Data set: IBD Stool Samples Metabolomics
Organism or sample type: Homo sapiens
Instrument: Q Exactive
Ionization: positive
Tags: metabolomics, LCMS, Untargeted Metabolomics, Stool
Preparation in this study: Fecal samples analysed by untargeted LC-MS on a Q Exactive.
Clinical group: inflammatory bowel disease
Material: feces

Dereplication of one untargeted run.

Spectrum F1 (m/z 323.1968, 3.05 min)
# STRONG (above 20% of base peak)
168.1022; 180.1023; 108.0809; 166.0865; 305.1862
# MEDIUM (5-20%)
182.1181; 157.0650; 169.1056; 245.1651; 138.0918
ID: Best ion formula, uncertain: C17H27N2O4+.
Annotated peaks: 108.0809 C7H10N+; 138.0918 C8H12NO+ (C9H15NO3 lost); 157.0650 C11H9O+ (C6H18N2O3 lost); 166.0865 C9H12NO2+ (C8H15NO2 lost); 168.1022 C9H14NO2+ (C8H13NO2 lost); 180.1023 C10H14NO2+ (C7H13NO2 lost); 182.1181 C10H16NO2+ (C7H11NO2 lost); 245.1651 C15H21N2O+ (C2H6O3 lost); 305.1862 C17H25N2O3+ (H2O lost)

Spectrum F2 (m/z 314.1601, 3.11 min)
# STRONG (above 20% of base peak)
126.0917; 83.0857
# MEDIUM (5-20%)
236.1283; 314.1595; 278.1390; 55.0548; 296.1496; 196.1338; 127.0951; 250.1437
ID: Composition C15H24NO6+; not identified further. Likely class: Carboxylic acids and derivatives.
Annotated peaks: 55.0548 C4H7+; 83.0857 C6H11+; 126.0917 C7H12NO+ (C8H12O5 lost); 196.1338 C11H18NO2+ (C4H6O4 lost); 236.1283 C13H18NO3+ (C2H6O3 lost); 250.1437 C14H20NO3+ (CH2O2 + H2O lost); 278.1390 C15H20NO4+ (2 H2O lost); 296.1496 C15H22NO5+ (H2O lost); 314.1595 C15H24NO6+ precursor

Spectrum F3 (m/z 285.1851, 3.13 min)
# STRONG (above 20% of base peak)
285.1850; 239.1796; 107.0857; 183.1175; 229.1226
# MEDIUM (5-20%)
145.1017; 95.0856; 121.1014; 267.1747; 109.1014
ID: Composition C19H25O2+; not identified further.
Annotated peaks: 95.0856 C7H11+ (C12H14O2 lost); 107.0857 C8H11+ (C11H14O2 lost); 109.1014 C8H13+ (C11H12O2 lost); 121.1014 C9H13+ (C10H12O2 lost); 145.1017 C11H13+ (C8H12O2 lost); 183.1175 C14H15+ (C5H10O2 lost); 229.1226 C15H17O2+ (C4H8 lost); 239.1796 C18H23+ (CH2O2 lost); 267.1747 C19H23O+ (H2O lost); 285.1850 C19H25O2+ precursor

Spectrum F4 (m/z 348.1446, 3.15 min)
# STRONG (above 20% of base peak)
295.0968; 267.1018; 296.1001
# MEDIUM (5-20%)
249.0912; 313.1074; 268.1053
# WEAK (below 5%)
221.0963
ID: Composition C18H22NO6+; not identified further.
Annotated peaks: 221.0963 C16H13O+ (C2H9NO5 lost); 249.0912 C17H13O2+ (CH9NO4 lost); 267.1018 C17H15O3+ (CH7NO3 lost); 295.0968 C18H15O4+ (2 H2O + NH3 lost); 313.1074 C18H17O5+ (H2O + NH3 lost)

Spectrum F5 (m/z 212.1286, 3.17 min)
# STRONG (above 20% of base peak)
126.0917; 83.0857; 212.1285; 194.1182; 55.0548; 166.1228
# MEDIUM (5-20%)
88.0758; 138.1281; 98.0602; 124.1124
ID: Likely formula C11H17NO3 ([M+H]+, ion C11H18NO3+).
Annotated peaks: 55.0548 C4H7+ (C7H11NO3 lost); 83.0857 C6H11+ (C5H7NO3 lost); 88.0758 C4H10NO+ (C7H8O2 lost); 98.0602 C5H8NO+ (C6H10O2 lost); 124.1124 C8H14N+ (C3H4O3 lost); 126.0917 C7H12NO+ (C4H6O2 lost); 138.1281 C9H16N+ (C2H2O3 lost); 166.1228 C10H16NO+ (CH2O2 lost); 194.1182 C11H16NO2+ (H2O lost); 212.1285 C11H18NO3+ precursor

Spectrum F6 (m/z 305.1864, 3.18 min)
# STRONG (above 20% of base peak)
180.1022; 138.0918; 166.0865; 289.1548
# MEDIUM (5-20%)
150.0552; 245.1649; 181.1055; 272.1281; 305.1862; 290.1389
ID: Likely formula C17H24N2O3 ([M+H]+, ion C17H25N2O3+).
Annotated peaks: 138.0918 C8H12NO+ (C9H13NO2 lost); 150.0552 C8H8NO2+ (C9H17NO lost); 166.0865 C9H12NO2+ (C8H13NO lost); 180.1022 C10H14NO2+ (C7H11NO lost); 245.1649 C15H21N2O+ (C2H4O2 lost); 289.1548 C16H21N2O3+ (CH4 lost); 305.1862 C17H25N2O3+ precursor

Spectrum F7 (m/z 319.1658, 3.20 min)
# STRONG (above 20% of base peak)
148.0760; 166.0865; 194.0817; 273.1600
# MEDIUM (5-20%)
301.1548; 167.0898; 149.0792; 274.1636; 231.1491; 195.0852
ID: Likely formula C17H22N2O4 ([M+H]+, ion C17H23N2O4+).
Annotated peaks: 148.0760 C9H10NO+ (C8H13NO3 lost); 166.0865 C9H12NO2+ (C8H11NO2 lost); 194.0817 C10H12NO3+ (C7H11NO lost); 231.1491 C14H19N2O+ (C3H4O3 lost); 273.1600 C16H21N2O2+ (CH2O2 lost); 301.1548 C17H21N2O3+ (H2O lost)

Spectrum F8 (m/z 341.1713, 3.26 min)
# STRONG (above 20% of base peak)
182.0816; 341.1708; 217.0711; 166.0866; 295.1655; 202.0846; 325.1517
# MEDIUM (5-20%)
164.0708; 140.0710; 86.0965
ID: Composition C16H25N2O6+; not identified further. Likely class: Carboxylic acids and derivatives.
Annotated peaks: 86.0965 C5H12N+; 140.0710 C7H10NO2+; 164.0708 C9H10NO2+ (C7H15NO4 lost); 166.0866 C9H12NO2+ (C7H13NO4 lost); 182.0816 C9H12NO3+ (C7H13NO3 lost); 217.0711 C9H13O6+ (C7H12N2 lost); 295.1655 C15H23N2O4+ (CH2O2 lost); 325.1517 C16H23NO6+•; 341.1708 C16H25N2O6+ precursor

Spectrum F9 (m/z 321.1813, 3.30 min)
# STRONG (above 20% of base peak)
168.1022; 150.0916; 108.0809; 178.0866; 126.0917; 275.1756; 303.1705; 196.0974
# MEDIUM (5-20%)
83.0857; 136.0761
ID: Composition C17H25N2O4+; not identified further.
Annotated peaks: 83.0857 C6H11+; 108.0809 C7H10N+; 126.0917 C7H12NO+ (C10H13NO3 lost); 136.0761 C8H10NO+ (C9H15NO3 lost); 150.0916 C9H12NO+ (C8H13NO3 lost); 168.1022 C9H14NO2+ (C8H11NO2 lost); 178.0866 C10H12NO2+ (C7H13NO2 lost); 196.0974 C10H14NO3+ (C7H11NO lost); 275.1756 C16H23N2O2+ (CH2O2 lost); 303.1705 C17H23N2O3+ (H2O lost)

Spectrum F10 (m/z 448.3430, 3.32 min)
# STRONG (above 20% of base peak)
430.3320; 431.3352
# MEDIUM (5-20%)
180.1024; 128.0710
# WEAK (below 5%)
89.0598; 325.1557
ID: Composition C27H46NO4+; not identified further. Likely class: Steroids and steroid derivatives.
Annotated peaks: 128.0710 C6H10NO2+; 180.1024 C10H14NO2+; 430.3320 C27H44NO3+ (H2O lost)

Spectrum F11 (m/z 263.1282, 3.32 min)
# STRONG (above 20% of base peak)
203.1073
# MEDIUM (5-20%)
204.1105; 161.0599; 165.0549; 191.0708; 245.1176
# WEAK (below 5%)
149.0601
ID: Composition C15H19O4+; not identified further.
Annotated peaks: 149.0601 C9H9O2+ (C6H10O2 lost); 161.0599 C10H9O2+ (C5H10O2 lost); 165.0549 C9H9O3+ (C6H10O lost); 191.0708 C11H11O3+ (C4H8O lost); 203.1073 C13H15O2+ (C2H4O2 lost); 245.1176 C15H17O3+ (H2O lost)

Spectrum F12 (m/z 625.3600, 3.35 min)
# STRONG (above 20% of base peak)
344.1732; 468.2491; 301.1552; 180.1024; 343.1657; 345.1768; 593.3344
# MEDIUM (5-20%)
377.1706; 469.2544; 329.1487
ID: Likely formula C34H48N4O7 ([M+H]+, ion C34H49N4O7+). Likely class: Tetrapyrroles and derivatives.
Annotated peaks: 180.1024 C10H14NO2+; 301.1552 C17H21N2O3+; 329.1487 C15H23NO7+•; 343.1657 C19H23N2O4+; 344.1732 C19H24N2O4+•; 377.1706 C19H25N2O6+; 468.2491 C26H34N3O5+ (C8H15NO2 lost); 593.3344 C33H45N4O6+ (CH4O lost)

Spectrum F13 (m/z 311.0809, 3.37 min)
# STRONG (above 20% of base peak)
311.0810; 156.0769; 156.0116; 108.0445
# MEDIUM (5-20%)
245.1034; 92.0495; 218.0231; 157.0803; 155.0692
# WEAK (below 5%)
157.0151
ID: Putatively Sulfadimethoxine (C12H14N4O4S, [M+H]+): COc1cc(NS(=O)(=O)c2ccc(N)cc2)nc(OC)n1 Could also be Sulfadoxine (COc1ncnc(NS(=O)(=O)c2ccc(N)cc2)c1OC). Compound class: Benzenoids > Benzene and substituted derivatives.
Annotated peaks: 92.0495 C6H6N+; 108.0445 C6H6NO+; 156.0116 C6H6NO2S+ (C6H9N3O2 lost); 156.0769 C6H10N3O2+ (C6H5NO2S lost); 218.0231 C6H8N3O4S+ (C6H7N lost); 245.1034 C12H13N4O2+ (H2O2S lost); 311.0810 C12H15N4O4S+ precursor

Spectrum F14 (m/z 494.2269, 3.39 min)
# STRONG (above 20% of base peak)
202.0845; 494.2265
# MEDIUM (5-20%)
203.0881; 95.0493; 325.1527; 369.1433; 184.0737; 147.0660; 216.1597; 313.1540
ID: No annotation.

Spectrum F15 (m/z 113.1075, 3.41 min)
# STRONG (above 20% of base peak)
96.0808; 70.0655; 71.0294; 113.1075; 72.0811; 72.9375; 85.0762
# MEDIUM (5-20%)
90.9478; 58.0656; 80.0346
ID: Composition C6H13N2+; not identified further.
Annotated peaks: 58.0656 C3H8N+ (C3H5N lost); 70.0655 C4H8N+ (C2H5N lost); 72.0811 C4H10N+ (C2H3N lost); 85.0762 C4H9N2+ (C2H4 lost); 96.0808 C6H10N+ (NH3 lost); 113.1075 C6H13N2+ precursor

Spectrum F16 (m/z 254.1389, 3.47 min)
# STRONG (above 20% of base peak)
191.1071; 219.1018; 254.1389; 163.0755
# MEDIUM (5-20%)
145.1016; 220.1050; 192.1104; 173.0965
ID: Composition C13H20NO4+; not identified further. Likely class: Phenylpropanoic acids.
Annotated peaks: 145.1016 C11H13+ (C2H7NO4 lost); 163.0755 C10H11O2+ (C3H9NO2 lost); 173.0965 C12H13O+ (CH7NO3 lost); 191.1071 C12H15O2+ (CH5NO2 lost); 219.1018 C13H15O3+ (H2O + NH3 lost); 254.1389 C13H20NO4+ precursor

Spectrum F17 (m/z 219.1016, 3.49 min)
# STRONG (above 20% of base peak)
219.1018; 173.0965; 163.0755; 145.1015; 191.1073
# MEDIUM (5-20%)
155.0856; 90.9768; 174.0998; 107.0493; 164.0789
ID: Composition C13H15O3+; not identified further. Likely class: Phenylpropanoic acids.
Annotated peaks: 107.0493 C7H7O+ (C6H8O2 lost); 145.1015 C11H13+ (C2H2O3 lost); 155.0856 C12H11+ (CH2O2 + H2O lost); 163.0755 C10H11O2+ (C3H4O lost); 173.0965 C12H13O+ (CH2O2 lost); 191.1073 C12H15O2+ (CO lost); 219.1018 C13H15O3+ precursor

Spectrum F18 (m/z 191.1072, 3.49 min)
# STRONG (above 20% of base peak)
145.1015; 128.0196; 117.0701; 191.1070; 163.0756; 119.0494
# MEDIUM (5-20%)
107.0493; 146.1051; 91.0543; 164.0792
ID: Composition C12H15O2+; not identified further. Possibly formed in the source.
Annotated peaks: 91.0543 C7H7+ (C5H8O2 lost); 107.0493 C7H7O+ (C5H8O lost); 117.0701 C9H9+ (C3H6O2 lost); 119.0494 C8H7O+ (C4H8O lost); 145.1015 C11H13+ (CH2O2 lost); 163.0756 C10H11O2+ (C2H4 lost); 191.1070 C12H15O2+ precursor

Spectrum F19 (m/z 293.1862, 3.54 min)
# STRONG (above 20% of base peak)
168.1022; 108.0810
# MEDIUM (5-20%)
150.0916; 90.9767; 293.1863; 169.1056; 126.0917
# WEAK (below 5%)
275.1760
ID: Composition C16H25N2O3+; not identified further.
Annotated peaks: 108.0810 C7H10N+ (C9H15NO3 lost); 126.0917 C7H12NO+ (C9H13NO2 lost); 150.0916 C9H12NO+ (C7H13NO2 lost); 168.1022 C9H14NO2+ (C7H11NO lost); 275.1760 C16H23N2O2+ (H2O lost); 293.1863 C16H25N2O3+ precursor

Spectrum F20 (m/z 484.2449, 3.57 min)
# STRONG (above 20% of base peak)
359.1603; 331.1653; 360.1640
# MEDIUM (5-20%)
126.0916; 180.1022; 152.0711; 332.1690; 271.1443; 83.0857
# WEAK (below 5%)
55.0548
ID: Composition C26H34N3O6+; not identified further. Likely class: Tetrapyrroles and derivatives.
Annotated peaks: 55.0548 C4H7+; 83.0857 C6H11+; 126.0916 C7H12NO+; 152.0711 C8H10NO2+; 180.1022 C10H14NO2+; 271.1443 C16H19N2O2+; 331.1653 C18H23N2O4+ (C8H11NO2 lost); 359.1603 C19H23N2O5+ (C7H11NO lost)

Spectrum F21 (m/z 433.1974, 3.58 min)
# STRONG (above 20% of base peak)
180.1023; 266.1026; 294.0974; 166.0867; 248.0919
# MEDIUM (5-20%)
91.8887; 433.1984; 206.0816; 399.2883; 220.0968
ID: Composition C22H29N2O7+; not identified further.
Annotated peaks: 166.0867 C9H12NO2+; 180.1023 C10H14NO2+; 206.0816 C11H12NO3+; 220.0968 C12H14NO3+; 248.0919 C13H14NO4+ (C9H15NO3 lost); 266.1026 C13H16NO5+ (C9H13NO2 lost); 294.0974 C14H16NO6+ (C8H13NO lost); 433.1984 C22H29N2O7+ precursor

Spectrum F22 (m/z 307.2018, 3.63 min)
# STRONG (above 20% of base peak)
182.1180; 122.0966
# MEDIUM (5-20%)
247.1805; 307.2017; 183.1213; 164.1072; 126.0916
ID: Best ion formula, uncertain: C17H27N2O3+.
Annotated peaks: 122.0966 C8H12N+ (C9H15NO3 lost); 126.0916 C7H12NO+ (C10H15NO2 lost); 164.1072 C10H14NO+ (C7H13NO2 lost); 182.1180 C10H16NO2+ (C7H11NO lost); 247.1805 C15H23N2O+ (C2H4O2 lost); 307.2017 C17H27N2O3+ precursor

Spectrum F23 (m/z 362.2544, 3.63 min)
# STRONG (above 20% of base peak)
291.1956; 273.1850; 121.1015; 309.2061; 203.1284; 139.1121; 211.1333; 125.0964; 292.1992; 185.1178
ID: Likely formula C18H32O6 ([M+NH4]+, ion C18H36NO6+).
Candidates for C18H32O6 [M+NH4]+, with the chance of each: delta14-10-PhytoF, CCC(O)C=CC1OC(C(O)CCCCCCCC(=O)O)CC1O (15%); delta14-9-PhytoF, CCC(O)C=CC(O)C1CC(O)C(CCCCCCCC(=O)O)O1 (7%); FA 18:2+4O, CCC(O)C1CC(O)C(C=CC(O)CCCCCCCC(=O)O)O1 (4%); 9-hydroxy-10-oxooctadecanedioic acid, O=C(O)CCCCCCCC(=O)C(O)CCCCCCCC(=O)O (3%); other (71%)
Annotated peaks: 121.1015 C9H13+; 125.0964 C8H13O+; 139.1121 C9H15O+; 185.1178 C10H17O3+ (C8H19NO3 lost); 203.1284 C10H19O4+ (C8H17NO2 lost); 273.1850 C18H25O2+ (H11NO4 lost); 291.1956 C18H27O3+ (H9NO3 lost); 309.2061 C18H29O4+ (2 H2O + NH3 lost)

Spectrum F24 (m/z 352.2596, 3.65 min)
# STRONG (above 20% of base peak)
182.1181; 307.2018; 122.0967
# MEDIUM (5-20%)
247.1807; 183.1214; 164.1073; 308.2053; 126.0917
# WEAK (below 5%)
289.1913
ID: Best ion formula, uncertain: C19H34N3O3+.
Annotated peaks: 122.0967 C8H12N+; 126.0917 C7H12NO+; 164.1073 C10H14NO+ (C9H20N2O2 lost); 182.1181 C10H16NO2+ (C9H18N2O lost); 247.1807 C15H23N2O+ (C4H11NO2 lost); 289.1913 C17H25N2O2+ (C2H9NO lost); 307.2018 C17H27N2O3+ (C2H7N lost)

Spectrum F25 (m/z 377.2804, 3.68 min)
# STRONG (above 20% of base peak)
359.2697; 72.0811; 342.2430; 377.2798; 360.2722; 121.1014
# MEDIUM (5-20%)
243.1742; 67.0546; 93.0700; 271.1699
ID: Likely formula C22H36N2O3 ([M+H]+, ion C22H37N2O3+).
Annotated peaks: 67.0546 C5H7+; 72.0811 C4H10N+; 93.0700 C7H9+; 121.1014 C9H13+; 243.1742 C17H23O+ (C5H14N2O2 lost); 342.2430 C22H32NO2+ (H2O + NH3 lost); 359.2697 C22H35N2O2+ (H2O lost); 377.2798 C22H37N2O3+ precursor

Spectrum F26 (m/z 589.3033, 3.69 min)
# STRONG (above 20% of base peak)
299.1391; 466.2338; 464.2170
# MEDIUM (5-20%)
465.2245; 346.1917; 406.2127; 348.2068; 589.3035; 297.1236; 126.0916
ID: Likely formula C33H40N4O6 ([M+H]+, ion C33H41N4O6+). Likely class: Tetrapyrroles and derivatives.
Annotated peaks: 126.0916 C7H12NO+; 297.1236 C17H17N2O3+; 299.1391 C17H19N2O3+; 346.1917 C22H24N3O+; 348.2068 C22H26N3O+; 406.2127 C24H28N3O3+ (C9H13NO3 lost); 466.2338 C26H32N3O5+ (C7H9NO lost); 589.3035 C33H41N4O6+ precursor

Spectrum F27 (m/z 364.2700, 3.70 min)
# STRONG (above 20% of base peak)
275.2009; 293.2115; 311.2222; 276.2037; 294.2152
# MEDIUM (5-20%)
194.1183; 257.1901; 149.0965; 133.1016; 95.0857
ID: Likely formula C18H34O6 ([M+NH4]+, ion C18H38NO6+). Likely class: Fatty Acyls.
Candidates for C18H34O6 [M+NH4]+, with the chance of each: Phloionic acid, O=C(O)CCCCCCCC(O)C(O)CCCCCCCC(=O)O (46%); other (54%)
Annotated peaks: 95.0857 C7H11+; 133.1016 C10H13+; 149.0965 C10H13O+; 194.1183 C11H16NO2+ (C7H22O4 lost); 275.2009 C18H27O2+ (H11NO4 lost); 293.2115 C18H29O3+ (H9NO3 lost); 311.2222 C18H31O4+ (2 H2O + NH3 lost)

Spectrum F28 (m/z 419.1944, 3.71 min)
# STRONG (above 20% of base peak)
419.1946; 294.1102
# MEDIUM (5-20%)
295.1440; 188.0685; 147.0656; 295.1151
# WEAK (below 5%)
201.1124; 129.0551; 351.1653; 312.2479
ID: Composition C23H28N2NaO4+; not identified further. This ion alone may not settle the call.
Annotated peaks: 129.0551 C6H9O3+; 147.0656 C6H11O4+; 188.0685 C9H11NNaO2+; 201.1124 C10H17O4+; 294.1102 C16H17NNaO3+ (C7H11NO lost); 295.1440 C18H19N2O2+ (C5H9NaO2 lost); 419.1946 C23H28N2NaO4+ precursor

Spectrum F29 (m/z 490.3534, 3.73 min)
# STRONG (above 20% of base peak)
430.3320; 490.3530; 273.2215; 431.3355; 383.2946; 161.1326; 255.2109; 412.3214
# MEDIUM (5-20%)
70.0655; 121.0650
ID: Likely formula C29H47NO5 ([M+H]+, ion C29H48NO5+). Likely class: Steroids and steroid derivatives.
Candidates for C29H47NO5 [M+H]+, with the chance of each: CC(=O)OC1CC(CO)CNC12OC1CC3C4CCC5CC(O)CCC5(C)C4CCC3(C)C1C2C (in silico) (15%); CC(=O)OC1CCC2(C)C(CCC3C2CCC2(C)C3CC3OC4(NCC(CO)CC4O)C(C)C32)C1 (in silico) (3%); other (82%)
Annotated peaks: 70.0655 C4H8N+; 121.0650 C8H9O+; 161.1326 C12H17+; 255.2109 C19H27+; 273.2215 C19H29O+; 383.2946 C26H39O2+ (C3H9NO3 lost); 412.3214 C27H42NO2+ (C2H6O3 lost); 430.3320 C27H44NO3+ (C2H4O2 lost); 490.3530 C29H48NO5+ precursor

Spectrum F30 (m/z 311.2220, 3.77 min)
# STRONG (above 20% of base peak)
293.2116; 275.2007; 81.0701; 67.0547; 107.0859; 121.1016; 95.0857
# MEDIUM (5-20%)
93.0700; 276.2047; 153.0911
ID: Composition C18H31O4+; not identified further.
Annotated peaks: 67.0547 C5H7+; 81.0701 C6H9+; 93.0700 C7H9+; 95.0857 C7H11+; 107.0859 C8H11+; 121.1016 C9H13+ (C9H18O4 lost); 153.0911 C9H13O2+ (C9H18O2 lost); 275.2007 C18H27O2+ (2 H2O lost); 293.2116 C18H29O3+ (H2O lost)
